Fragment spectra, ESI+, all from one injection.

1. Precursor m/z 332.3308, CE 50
58.065	35	C3H8N+
91.054	100	C7H7+
95.086	2
127.109	2
134.990	2
240.268	24	C16H34N+ loss of C7H8
332.331	36	C23H42N+ (precursor)
ID: Ion formula C23H42N+; adduct and structure open. Estimated probability 1.00. tR 668 s.

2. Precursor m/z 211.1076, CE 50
70.065	77	C4H8N+ loss of C6H7NO3
72.081	15	C4H10N+ loss of C6H5NO3
84.044	10	C4H6NO+ loss of C6H9NO2
86.097	16	C5H12N+ loss of C5H3NO3
98.060	100	C5H8NO+ loss of C5H7NO2
100.927	7
107.950	8
111.055	19	C5H7N2O+ loss of C5H8O2
126.055	9	C6H8NO2+ loss of C4H7NO
152.080	8
183.113	10	C9H15N2O2+ loss of CO
ID: Ion formula C10H15N2O3+; adduct and structure open. Estimated probability 0.99. tR 668 s.
Ranked candidates for C10H14N2O3 [M+H]+: Cyclic-Pro-hyp, O=C1C2CC(O)CN2C(=O)C2CCCN12 (0.10); not listed (0.90)

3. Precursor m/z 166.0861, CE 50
79.054	2	C6H7+ loss of C3H5NO2
93.070	3	C7H9+ loss of C2H3NO2
103.054	13	C8H7+ loss of CH5NO2
107.049	4	C7H7O+ loss of C2H5NO
120.081	100	C8H10N+ loss of CH2O2
131.049	3	C9H7O+ loss of H2O + NH3
166.086	2	C9H12NO2+ (precursor)
ID: [M+H]+ of Phenylalanine (C9H11NO2); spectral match. c1(CC(N)C(=O)O)ccccc1. tR 668 s.

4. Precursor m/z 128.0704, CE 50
55.054	45	C4H7+ loss of C2H3NO2
64.958	14
70.053	12
70.065	15	C4H8N+ loss of C2H2O2
82.065	100	C5H8N+ loss of CH2O2
86.060	17	C4H8NO+ loss of C2H2O
100.076	42	C5H10NO+ loss of CO
128.070	33	C6H10NO2+ (precursor)
ID: Ion formula C6H10NO2+; adduct and structure open. Estimated probability 1.00. tR 671 s.

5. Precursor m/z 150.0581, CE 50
56.049	100	C3H6N+ loss of C2H6O2S
57.920	4
61.011	64	C2H5S+ loss of C3H7NO2
74.024	6	C2H4NO2+ loss of C3H8S
87.026	11	C4H7S+ loss of CH5NO2
102.055	12	C4H8NO2+ loss of CH4S
104.053	32	C4H10NS+ loss of CH2O2
133.031	20	C5H9O2S+ loss of NH3
ID: [M+H]+, C5H11NO2S, CSCCC(N)C(=O)O, Methionine [level 2]. tR 668 s.

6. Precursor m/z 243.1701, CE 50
70.065	45	C4H8N+ loss of C8H15NO3
84.044	23	C4H6NO+ loss of C8H17NO2
84.081	54	C5H10N+ loss of C7H13NO3
86.097	33	C5H12N+ loss of C7H11NO3
98.060	73	C5H8NO+ loss of C7H15NO2
98.096	100	C6H12N+ loss of C6H11NO3
126.054	10	C6H8NO2+ loss of C6H15NO
165.895	10
ID: Ion formula C12H23N2O3+; adduct and structure open. Estimated probability 0.96. tR 668 s.

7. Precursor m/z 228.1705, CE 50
70.065	58	C4H8N+ loss of C7H14N2O2
72.081	60	C4H10N+ loss of C7H12N2O2
82.066	23	C5H8N+ loss of C6H14N2O2
84.081	80	C5H10N+ loss of C6H12N2O2
85.039	20	C3H5N2O+ loss of C8H17NO
91.122	22
99.055	33	C4H7N2O+ loss of C7H15NO
99.092	39	C5H11N2+ loss of C6H11NO2
127.086	61	C6H11N2O+ loss of C5H11NO
183.114	26	C9H15N2O2+ loss of C2H7N
183.150	49	C10H19N2O+ loss of CH3NO
203.982	24
211.143	100	C11H19N2O2+ loss of NH3
ID: Ion formula C11H22N3O2+; adduct and structure open. Estimated probability 0.97. tR 669 s.

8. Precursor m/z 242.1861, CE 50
84.081	83	C5H10N+ loss of C7H14N2O2
85.040	32	C3H5N2O+ loss of C9H19NO
86.097	69	C5H12N+ loss of C7H12N2O2
95.129	15
107.945	15
112.076	36	C6H10NO+ loss of C6H14N2O
113.108	32	C6H13N2+ loss of C6H11NO2
131.024	15
141.103	54	C7H13N2O+ loss of C5H11NO
152.143	14	C10H18N+ loss of C2H6N2O2
197.164	32	C11H21N2O+ loss of CH3NO
225.160	100	C12H21N2O2+ loss of NH3
242.186	20	C12H24N3O2+ (precursor)
ID: Ion formula C12H24N3O2+; adduct and structure open. Estimated probability 0.98. tR 670 s.

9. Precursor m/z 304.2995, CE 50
58.065	36	C3H8N+
73.032	2
91.054	100	C7H7+
212.238	22	C14H30N+ loss of C7H8
304.300	41	C21H38N+ (precursor)
ID: Benzododecinium, CCCCCCCCCCCC[N+](C)(C)Cc1ccccc1 or a close isomer (C21H38N, [M]+). Estimated probability 0.97. tR 669 s.
Ranked candidates for C21H38N [M]+: Benzododecinium, CCCCCCCCCCCC[N+](C)(C)Cc1ccccc1 (0.97); not listed (0.03)

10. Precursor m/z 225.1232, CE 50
56.049	32	C3H6N+ loss of C8H11NO3
58.065	100	C3H8N+ loss of C8H9NO3
84.045	91	C4H6NO+ loss of C7H11NO2
86.097	75	C5H12N+ loss of C6H5NO3
89.101	17
98.060	25	C5H8NO+ loss of C6H9NO2
111.055	37	C5H7N2O+ loss of C6H10O2
168.069	50
197.128	17	C10H17N2O2+ loss of CO
225.124	41	C11H17N2O3+ (precursor)
ID: Ion formula C11H17N2O3+; adduct and structure open. Estimated probability 0.99. tR 671 s.

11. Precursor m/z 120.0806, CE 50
44.901	1
56.049	27	C3H6N+ loss of C5H4
57.034	2
74.060	25
77.038	4	C6H5+ loss of C2H5N
84.044	2
91.054	5	C7H7+ loss of CH3N
93.070	11	C7H9+ loss of HCN
95.049	2
102.048	1
102.055	5
103.054	47	C8H7+ loss of NH3
115.997	1
118.064	1
120.081	100	C8H10N+ (precursor)
ID: Ion formula C8H10N+; adduct and structure open. May be an in-source fragment. Estimated probability 1.00. tR 671 s.

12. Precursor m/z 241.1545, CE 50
55.054	16	C4H7+ loss of C8H14N2O3
63.942	19
70.065	32	C4H8N+ loss of C8H13NO3
72.081	100	C4H10N+ loss of C8H11NO3
86.096	56	C5H12N+ loss of C7H9NO3
181.838	16
209.011	13
221.128	13
241.155	39	C12H21N2O3+ (precursor)
ID: Ion formula C12H21N2O3+; adduct and structure open. Estimated probability 0.99. tR 670 s.

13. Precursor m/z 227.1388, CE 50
58.065	100	C3H8N+ loss of C8H11NO3
68.049	31	C4H6N+ loss of C7H13NO3
70.065	46	C4H8N+ loss of C7H11NO3
72.081	44	C4H10N+ loss of C7H9NO3
86.096	50	C5H12N+ loss of C6H7NO3
114.056	27	C5H8NO2+ loss of C6H11NO
153.138	41	C9H17N2+ loss of C2H2O3
181.134	44
227.139	27	C11H19N2O3+ (precursor)
ID: Ion C11H19N2O3+, likely [M+H]+ of C11H18N2O3; structure open. Estimated probability 0.96. tR 670 s.
Ranked candidates for C11H18N2O3 [M+H]+: cyclo(L-Leu-L-4-Hyp), CC(C)CC1NC(=O)C2CC(O)CN2C1=O (0.12); CC(C)CC1NC(=O)C2C(O)CCN2C1=O (0.10); CCC(C)C1NC(=O)C2C(O)CCN2C1=O (0.07); CCC(C)C1NC(=O)C2CCC(O)N2C1=O (0.04); Staphyloamide A, CCC(C)C1NC(=O)C2(O)CCCN2C1=O (0.04); not listed (0.63)

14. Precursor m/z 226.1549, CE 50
70.065	88	C4H8N+ loss of C7H12N2O2
84.081	33	C5H10N+ loss of C6H10N2O2
88.949	18
125.071	68	C6H9N2O+ loss of C5H11NO
181.133	17	C10H17N2O+ loss of CH3NO
209.128	100	C11H17N2O2+ loss of NH3
226.152	18	C11H20N3O2+ (precursor)
ID: Ion C11H20N3O2+, likely [M+H]+ of C11H19N3O2; structure open. Estimated probability 0.81. tR 669 s.
Ranked candidates for C11H19N3O2 [M+H]+: NCCCCC1NC(=O)C2CCCN2C1=O (0.30); not listed (0.70)

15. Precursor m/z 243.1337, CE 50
70.065	31	C4H8N+ loss of C7H11NO4
84.044	22	C4H6NO+ loss of C7H13NO3
84.081	42	C5H10N+ loss of C6H9NO4
86.096	19	C5H12N+ loss of C6H7NO4
98.060	48	C5H8NO+ loss of C6H11NO3
98.096	100	C6H12N+ loss of C5H7NO4
126.055	16	C6H8NO2+ loss of C5H11NO2
157.985	9
ID: Ion formula C11H19N2O4+; adduct and structure open. Estimated probability 0.99. tR 670 s.

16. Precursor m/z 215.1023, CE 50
70.065	100	C4H8N+ loss of C5H7NO4
72.081	2
84.873	1
98.097	2
132.066	4
151.827	1
156.806	1
160.879	1
187.122	2
ID: Ion formula C9H15N2O4+; adduct and structure open. Estimated probability 0.96. tR 670 s.

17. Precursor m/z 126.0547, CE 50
41.026	29
70.065	76	C4H8N+ loss of C2O2
84.960	42
126.055	100	C6H8NO2+ (precursor)
ID: Ion formula C6H8NO2+; adduct and structure open. Estimated probability 0.95. tR 670 s.

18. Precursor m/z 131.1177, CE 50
46.029	32	CH4NO+ loss of C5H11N
57.034	17	C3H5O+ loss of C3H10N2
58.029	21	C2H4NO+ loss of C4H11N
69.070	61	C5H9+ loss of CH6N2O
72.081	20	C4H10N+ loss of C2H5NO
85.084	28
86.061	13	C4H8NO+ loss of C2H7N
86.096	100	C5H12N+ loss of CH3NO
103.054	27
114.091	35	C6H12NO+ loss of NH3
131.118	25	C6H15N2O+ (precursor)
ID: Ion C6H15N2O+, likely [M+H]+ of C6H14N2O; structure open. Class: Carboxylic acids and derivatives. Estimated probability 0.97. tR 669 s.
Ranked candidates for C6H14N2O [M+H]+: N-(5-aminopentyl)formamide, NCCCCCNC=O (0.45); not listed (0.55)

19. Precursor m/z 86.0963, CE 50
41.038	11	C3H5+ loss of C2H7N
42.034	1
43.054	11	C3H7+ loss of C2H5N
44.049	32	C2H6N+ loss of C3H6
57.057	2
58.065	1	C3H8N+ loss of C2H4
69.033	1
69.070	14	C5H9+ loss of NH3
77.929	1
86.096	100	C5H12N+ (precursor)
ID: Ion formula C5H12N+; adduct and structure open. May be an in-source fragment. Estimated probability 1.00. tR 667 s.

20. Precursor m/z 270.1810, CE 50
69.070	19	C5H9+
84.081	60	C5H10N+ loss of C8H14N2O3
85.039	20	C3H5N2O+ loss of C10H19NO2
86.096	49	C5H12N+ loss of C8H12N2O3
112.076	78	C6H10NO+ loss of C7H14N2O2
141.102	42	C7H13N2O+ loss of C6H11NO2
225.161	100	C12H21N2O2+ loss of CH3NO
246.094	21
ID: Ion formula C13H24N3O3+; adduct and structure open. Class: Carboxylic acids and derivatives. Estimated probability 0.94. tR 668 s.

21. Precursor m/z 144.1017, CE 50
43.028	4
56.049	6	C3H6N+ loss of C4H8O2
70.065	22	C4H8N+ loss of C3H6O2
74.949	4
84.944	4
98.060	30	C5H8NO+ loss of C2H6O
98.096	100	C6H12N+ loss of CH2O2
144.102	33	C7H14NO2+ (precursor)
ID: Ion formula C7H14NO2+; adduct and structure open. Estimated probability 1.00. tR 668 s.

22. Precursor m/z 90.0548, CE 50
44.049	100	C2H6N+ loss of CH2O2
44.992	2
72.081	5
90.055	5	C3H8NO2+ (precursor)
ID: Ion formula C3H8NO2+; adduct and structure open. Estimated probability 1.00. tR 668 s.
Ranked candidates for C3H7NO2 [M+H]+: Alanine, CC(N)C(=O)O (0.26); Sarcosine, CNCC(=O)O (0.03); not listed (0.71)

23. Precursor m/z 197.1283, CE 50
70.065	100	C4H8N+ loss of C6H9NO2
84.044	42	C4H6NO+ loss of C6H11NO
98.060	83	C5H8NO+ loss of C5H9NO
115.862	16
144.188	14
197.127	15	C10H17N2O2+ (precursor)
ID: Ion formula C10H17N2O2+; adduct and structure open. Estimated probability 0.98. tR 669 s.

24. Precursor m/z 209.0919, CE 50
70.065	100	C4H8N+ loss of C6H5NO3
84.044	60	C4H6NO+ loss of C6H7NO2
84.917	13
181.097	28	C9H13N2O2+ loss of CO
ID: Ion formula C10H13N2O3+; adduct and structure open. Estimated probability 1.00. tR 668 s.
Ranked candidates: 1,7-diazatricyclo[7.3.0.03,7]dodecane-2,6,8-trione, O=C1C2CCC(=O)N2C(=O)C2CCCN12 as [M+H]+ (0.21); Cyclo(Pro-Glu), O=C(O)CCC1NC(=O)C2CCCN2C1=O as [M+H-H2O]+ (0.10); PyroGlu-Pro, O=C1CCC(C(=O)N2CCCC2C(=O)O)N1 as [M+H-H2O]+ (0.06); not listed (0.63)

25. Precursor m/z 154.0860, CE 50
47.957	26
55.060	28
108.081	55	C7H10N+ loss of CH2O2
154.086	100	C8H12NO2+ (precursor)
ID: Ion formula C8H12NO2+; adduct and structure open. Estimated probability 0.98. tR 671 s.

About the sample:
Acquired on: Thermo Orbitrap Exploris 240
Run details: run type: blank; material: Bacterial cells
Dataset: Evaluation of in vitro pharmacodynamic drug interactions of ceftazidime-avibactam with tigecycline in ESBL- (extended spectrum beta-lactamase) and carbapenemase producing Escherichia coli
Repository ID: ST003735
